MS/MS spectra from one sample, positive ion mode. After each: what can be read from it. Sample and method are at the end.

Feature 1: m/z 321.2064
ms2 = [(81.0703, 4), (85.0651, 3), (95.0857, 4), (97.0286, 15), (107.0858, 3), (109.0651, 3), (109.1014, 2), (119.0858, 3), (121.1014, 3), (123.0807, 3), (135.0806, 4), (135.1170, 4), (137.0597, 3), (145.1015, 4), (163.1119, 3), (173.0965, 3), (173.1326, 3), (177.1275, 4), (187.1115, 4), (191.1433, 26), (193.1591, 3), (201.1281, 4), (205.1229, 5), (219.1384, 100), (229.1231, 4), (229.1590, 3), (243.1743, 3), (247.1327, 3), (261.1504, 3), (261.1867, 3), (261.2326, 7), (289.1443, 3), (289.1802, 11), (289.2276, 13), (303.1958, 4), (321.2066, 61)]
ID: Ion formula C19H29O4+; adduct and structure open. RT 10.0 min.

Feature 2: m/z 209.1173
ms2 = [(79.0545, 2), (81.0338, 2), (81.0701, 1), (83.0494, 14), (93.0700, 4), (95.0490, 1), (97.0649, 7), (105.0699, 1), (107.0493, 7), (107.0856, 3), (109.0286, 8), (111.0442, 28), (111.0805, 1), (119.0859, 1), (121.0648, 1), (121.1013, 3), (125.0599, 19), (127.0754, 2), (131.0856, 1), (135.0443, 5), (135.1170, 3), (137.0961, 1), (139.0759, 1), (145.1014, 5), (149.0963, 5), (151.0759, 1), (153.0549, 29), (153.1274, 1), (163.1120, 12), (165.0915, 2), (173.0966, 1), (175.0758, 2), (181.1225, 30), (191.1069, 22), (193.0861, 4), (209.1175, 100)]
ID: Ion formula C12H17O3+; adduct and structure open. RT 10.0 min.

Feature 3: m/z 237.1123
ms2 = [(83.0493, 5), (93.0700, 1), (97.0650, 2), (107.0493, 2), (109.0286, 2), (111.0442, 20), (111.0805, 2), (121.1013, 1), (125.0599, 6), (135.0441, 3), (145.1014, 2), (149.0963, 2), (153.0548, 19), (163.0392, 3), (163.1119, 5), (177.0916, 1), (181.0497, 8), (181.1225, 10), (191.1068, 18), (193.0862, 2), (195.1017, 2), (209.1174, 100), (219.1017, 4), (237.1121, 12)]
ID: Ion formula C13H17O4+; adduct and structure open. RT 10.0 min.

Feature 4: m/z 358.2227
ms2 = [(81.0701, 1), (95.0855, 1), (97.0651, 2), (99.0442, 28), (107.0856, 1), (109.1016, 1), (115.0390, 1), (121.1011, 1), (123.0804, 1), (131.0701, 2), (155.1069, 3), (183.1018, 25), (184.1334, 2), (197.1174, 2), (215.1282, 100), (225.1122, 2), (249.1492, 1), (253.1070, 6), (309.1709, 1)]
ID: Tentative composition C18H32NO6+. RT 10.0 min.

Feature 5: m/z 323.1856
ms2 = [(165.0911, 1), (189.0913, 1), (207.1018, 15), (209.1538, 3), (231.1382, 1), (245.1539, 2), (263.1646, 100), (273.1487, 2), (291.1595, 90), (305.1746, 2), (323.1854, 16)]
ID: Ion C18H27O5+, likely [M+H]+ of C18H26O5; structure open. RT 10.1 min.

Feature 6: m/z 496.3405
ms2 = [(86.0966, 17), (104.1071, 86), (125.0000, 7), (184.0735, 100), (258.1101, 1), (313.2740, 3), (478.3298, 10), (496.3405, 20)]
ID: Lipid: LPC 16:0 (C24H50NO7P, [M+H]+). Branching and the place of the chain on the backbone are not determined. RT 10.1 min.

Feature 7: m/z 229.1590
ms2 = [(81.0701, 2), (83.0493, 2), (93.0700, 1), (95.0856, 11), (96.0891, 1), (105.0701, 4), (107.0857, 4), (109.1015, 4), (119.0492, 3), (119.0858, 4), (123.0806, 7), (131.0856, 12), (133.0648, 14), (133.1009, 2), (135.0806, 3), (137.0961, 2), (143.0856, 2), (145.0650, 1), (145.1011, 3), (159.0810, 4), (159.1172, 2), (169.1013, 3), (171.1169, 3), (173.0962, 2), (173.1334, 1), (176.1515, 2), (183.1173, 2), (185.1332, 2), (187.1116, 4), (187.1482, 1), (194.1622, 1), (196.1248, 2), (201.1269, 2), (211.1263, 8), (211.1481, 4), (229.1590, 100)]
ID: Ion formula C16H21O+; adduct and structure open. RT 10.1 min.

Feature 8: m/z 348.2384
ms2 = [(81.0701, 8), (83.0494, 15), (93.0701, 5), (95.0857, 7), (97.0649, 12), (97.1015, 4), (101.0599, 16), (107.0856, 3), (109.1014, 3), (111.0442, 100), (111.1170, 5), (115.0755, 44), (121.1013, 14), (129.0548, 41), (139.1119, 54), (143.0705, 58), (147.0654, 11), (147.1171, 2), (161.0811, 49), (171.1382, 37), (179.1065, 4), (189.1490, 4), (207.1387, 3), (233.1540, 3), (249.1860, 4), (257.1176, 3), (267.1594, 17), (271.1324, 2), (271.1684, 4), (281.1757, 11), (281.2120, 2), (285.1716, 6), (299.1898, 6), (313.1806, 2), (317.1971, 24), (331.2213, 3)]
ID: Ion C17H34NO6+, likely [M+NH4]+ of C17H30O6; structure open. Likely class: Fatty Acyls. RT 10.1 min.

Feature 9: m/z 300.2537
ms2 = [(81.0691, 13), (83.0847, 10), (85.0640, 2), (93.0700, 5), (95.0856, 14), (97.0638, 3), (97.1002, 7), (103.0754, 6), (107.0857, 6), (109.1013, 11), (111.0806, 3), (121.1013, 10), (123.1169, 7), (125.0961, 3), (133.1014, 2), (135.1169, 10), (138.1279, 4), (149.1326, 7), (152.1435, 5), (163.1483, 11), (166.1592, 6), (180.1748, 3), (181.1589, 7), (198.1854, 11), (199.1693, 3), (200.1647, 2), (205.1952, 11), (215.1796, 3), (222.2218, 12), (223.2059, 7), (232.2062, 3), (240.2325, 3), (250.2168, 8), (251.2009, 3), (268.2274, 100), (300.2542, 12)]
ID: Ion C17H34NO3+, likely [M+H]+ of C17H33NO3; structure open. RT 10.1 min.

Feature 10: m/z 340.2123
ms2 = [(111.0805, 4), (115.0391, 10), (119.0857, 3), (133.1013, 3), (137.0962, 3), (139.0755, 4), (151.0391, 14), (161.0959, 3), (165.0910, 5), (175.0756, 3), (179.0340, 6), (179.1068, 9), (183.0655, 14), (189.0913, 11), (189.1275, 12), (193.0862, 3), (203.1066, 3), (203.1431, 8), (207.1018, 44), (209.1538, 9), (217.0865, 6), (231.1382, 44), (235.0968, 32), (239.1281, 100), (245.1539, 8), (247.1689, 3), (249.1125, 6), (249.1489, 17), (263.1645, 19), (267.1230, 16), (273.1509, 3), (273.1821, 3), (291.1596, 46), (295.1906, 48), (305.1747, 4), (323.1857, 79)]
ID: Ion C18H30NO5+, likely [M+NH4]+ of C18H26O5; structure open. RT 10.1 min.

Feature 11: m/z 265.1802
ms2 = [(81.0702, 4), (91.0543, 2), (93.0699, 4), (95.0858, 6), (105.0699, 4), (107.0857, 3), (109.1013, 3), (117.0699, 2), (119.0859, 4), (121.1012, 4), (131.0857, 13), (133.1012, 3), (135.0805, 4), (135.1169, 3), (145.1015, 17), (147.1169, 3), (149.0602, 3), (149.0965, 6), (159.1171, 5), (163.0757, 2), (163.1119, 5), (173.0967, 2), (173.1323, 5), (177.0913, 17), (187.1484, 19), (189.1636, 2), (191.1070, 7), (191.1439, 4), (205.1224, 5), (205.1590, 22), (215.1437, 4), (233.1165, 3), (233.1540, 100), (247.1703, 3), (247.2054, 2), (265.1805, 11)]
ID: Ion formula C16H25O3+; adduct and structure open. RT 10.1 min.

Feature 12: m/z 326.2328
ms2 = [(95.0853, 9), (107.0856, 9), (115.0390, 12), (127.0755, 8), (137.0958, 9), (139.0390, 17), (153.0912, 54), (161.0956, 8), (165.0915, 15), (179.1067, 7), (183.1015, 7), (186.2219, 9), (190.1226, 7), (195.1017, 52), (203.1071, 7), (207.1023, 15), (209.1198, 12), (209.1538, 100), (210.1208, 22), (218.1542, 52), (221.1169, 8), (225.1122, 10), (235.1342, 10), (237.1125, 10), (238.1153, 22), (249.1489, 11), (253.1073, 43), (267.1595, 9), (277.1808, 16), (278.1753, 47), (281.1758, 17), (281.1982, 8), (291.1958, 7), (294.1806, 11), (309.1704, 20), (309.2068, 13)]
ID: Ion formula C18H32NO4+; adduct and structure open. RT 10.2 min.

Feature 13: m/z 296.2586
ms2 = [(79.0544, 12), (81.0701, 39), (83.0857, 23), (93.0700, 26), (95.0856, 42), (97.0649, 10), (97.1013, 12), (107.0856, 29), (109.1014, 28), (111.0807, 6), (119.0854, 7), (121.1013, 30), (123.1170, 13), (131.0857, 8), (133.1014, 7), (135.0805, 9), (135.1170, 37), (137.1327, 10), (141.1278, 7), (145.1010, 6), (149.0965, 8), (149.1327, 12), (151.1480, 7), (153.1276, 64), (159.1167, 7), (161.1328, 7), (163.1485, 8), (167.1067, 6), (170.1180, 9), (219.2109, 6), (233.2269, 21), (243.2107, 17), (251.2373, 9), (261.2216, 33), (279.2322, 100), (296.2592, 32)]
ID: Ion formula C18H34NO2+; adduct and structure open. RT 10.2 min.

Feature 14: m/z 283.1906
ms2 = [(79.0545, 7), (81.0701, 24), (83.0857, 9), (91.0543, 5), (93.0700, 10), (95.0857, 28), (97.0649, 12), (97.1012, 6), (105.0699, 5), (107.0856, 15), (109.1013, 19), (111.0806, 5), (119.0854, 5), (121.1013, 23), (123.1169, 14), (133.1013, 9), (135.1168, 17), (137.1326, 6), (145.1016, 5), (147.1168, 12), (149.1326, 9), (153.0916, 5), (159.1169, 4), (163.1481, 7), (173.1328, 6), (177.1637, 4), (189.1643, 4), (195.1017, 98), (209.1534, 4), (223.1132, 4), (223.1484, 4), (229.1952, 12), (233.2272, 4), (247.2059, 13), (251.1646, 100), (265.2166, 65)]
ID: Ion C16H27O4+, likely [M+H]+ of C16H26O4; structure open. RT 10.2 min.

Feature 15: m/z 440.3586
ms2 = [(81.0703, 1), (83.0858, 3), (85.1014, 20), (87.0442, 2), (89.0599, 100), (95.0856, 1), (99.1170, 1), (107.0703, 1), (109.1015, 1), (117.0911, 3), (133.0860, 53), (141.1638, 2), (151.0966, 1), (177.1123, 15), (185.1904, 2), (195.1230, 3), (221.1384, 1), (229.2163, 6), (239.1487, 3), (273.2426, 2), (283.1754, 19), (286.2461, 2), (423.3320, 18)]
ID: Ion C22H50NO7+, likely [M+NH4]+ of C22H46O7; structure open. Likely class: Organooxygen compounds. RT 10.2 min.
Ranked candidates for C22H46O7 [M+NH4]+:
CCCCCCCCCCOCCOCCOCCOCCOCCOCCO: 0.45
CC(C)CCCCCCCOCCOCCOCCOCCOCCOCCO: 0.06
something else: 0.49

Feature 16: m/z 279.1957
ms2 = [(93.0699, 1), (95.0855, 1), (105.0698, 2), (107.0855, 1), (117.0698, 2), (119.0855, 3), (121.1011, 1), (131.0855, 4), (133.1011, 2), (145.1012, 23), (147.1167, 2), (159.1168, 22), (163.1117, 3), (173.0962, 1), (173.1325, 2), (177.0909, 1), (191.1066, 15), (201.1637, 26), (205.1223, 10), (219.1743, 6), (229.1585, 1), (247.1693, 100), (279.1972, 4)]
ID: Ion formula C17H27O3+; adduct and structure open. RT 10.2 min.

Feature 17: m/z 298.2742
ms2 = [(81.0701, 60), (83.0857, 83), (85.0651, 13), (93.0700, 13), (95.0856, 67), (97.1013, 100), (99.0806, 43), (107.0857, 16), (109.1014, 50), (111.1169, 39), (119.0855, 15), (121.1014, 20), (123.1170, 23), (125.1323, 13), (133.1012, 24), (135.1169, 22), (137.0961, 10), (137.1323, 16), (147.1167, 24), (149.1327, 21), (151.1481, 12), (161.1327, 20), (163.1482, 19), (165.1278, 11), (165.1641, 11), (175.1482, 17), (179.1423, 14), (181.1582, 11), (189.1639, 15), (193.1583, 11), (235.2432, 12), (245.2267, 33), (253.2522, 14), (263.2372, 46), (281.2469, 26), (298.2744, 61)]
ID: Ion formula C18H36NO2+; adduct and structure open. Likely class: Fatty Acyls. RT 10.3 min.

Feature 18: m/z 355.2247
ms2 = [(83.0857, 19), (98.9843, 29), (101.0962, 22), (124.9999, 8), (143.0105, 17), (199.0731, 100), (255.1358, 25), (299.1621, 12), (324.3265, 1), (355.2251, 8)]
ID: Ion C16H36O6P+, likely [M+H]+ of C16H35O6P; structure open. Likely class: Organic phosphoric acids and derivatives. RT 10.3 min.
Ranked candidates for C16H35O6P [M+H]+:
CCCCOCCOP(=O)(OCCCC)OCCOCCCC (in silico): 0.22
something else: 0.78

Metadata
Source given for the study: Ocean Environmental Samples
MS platform: Q Exactive
Method: Q Exactive LC-MS
Dataset: 220420 PlumesBlooms EnvMetabOrbi
